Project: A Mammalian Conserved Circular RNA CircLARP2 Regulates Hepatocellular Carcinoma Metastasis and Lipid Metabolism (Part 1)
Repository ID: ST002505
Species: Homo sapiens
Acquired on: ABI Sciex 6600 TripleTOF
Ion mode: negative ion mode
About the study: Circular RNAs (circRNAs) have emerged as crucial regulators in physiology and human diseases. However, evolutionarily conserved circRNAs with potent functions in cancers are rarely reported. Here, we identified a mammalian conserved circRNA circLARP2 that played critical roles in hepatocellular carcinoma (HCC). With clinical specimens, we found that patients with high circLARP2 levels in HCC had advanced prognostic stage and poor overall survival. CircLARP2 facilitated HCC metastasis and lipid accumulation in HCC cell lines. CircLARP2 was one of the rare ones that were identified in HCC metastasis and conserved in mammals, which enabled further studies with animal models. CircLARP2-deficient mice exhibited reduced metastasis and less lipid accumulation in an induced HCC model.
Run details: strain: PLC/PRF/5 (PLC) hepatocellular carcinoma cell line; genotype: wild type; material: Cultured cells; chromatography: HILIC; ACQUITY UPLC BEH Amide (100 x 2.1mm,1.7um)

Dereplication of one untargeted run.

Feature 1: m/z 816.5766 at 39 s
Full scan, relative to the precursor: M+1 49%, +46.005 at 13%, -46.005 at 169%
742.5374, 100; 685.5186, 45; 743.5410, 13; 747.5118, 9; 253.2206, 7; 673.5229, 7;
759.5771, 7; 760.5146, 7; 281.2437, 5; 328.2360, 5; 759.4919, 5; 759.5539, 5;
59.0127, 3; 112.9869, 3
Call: The ion is C44H83NO10P-. Likely class: Glycerophospholipids.

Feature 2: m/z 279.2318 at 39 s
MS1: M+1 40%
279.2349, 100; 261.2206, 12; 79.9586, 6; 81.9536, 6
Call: The ion is C18H31O2-. Likely class: Fatty Acyls. May be an in-source fragment.

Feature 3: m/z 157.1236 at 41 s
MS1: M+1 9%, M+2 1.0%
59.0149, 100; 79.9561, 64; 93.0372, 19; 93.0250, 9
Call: The ion is C9H17O2-. May be an in-source fragment.

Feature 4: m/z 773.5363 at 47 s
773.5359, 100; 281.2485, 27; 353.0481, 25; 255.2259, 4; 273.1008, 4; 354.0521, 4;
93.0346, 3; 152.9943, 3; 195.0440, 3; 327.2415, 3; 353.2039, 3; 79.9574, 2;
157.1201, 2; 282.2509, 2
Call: PG 18:1_18:1, C42H79O10P, [M-H]-; phosphatidylglycerol (or its isomer BMP) by its class-specific fragments.

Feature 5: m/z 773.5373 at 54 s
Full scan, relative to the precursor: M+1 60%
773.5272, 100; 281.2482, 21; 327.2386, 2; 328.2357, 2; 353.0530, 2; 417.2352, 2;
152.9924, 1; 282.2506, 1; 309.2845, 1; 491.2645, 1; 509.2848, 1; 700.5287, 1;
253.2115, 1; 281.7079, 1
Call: The ion is C42H78O10P-.

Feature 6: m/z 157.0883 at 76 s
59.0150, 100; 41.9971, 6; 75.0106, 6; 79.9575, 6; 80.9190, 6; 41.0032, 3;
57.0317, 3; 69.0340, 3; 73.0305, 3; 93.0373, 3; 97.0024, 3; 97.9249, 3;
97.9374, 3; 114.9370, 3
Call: C8H13O3-; most likely C8H14O3 as [M-H]-. No structure assigned.

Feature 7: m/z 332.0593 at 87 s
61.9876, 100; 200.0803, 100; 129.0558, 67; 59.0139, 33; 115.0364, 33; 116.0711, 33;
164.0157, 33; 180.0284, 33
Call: The ion is C11H15ClN5O3S-. This ion alone may not settle the call.

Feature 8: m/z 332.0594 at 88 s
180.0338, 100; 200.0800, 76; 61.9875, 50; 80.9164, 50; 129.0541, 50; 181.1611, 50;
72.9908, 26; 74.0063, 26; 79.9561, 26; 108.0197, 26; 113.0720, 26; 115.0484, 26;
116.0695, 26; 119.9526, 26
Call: The ion is C11H15ClN5O3S-. This ion alone may not settle the call.
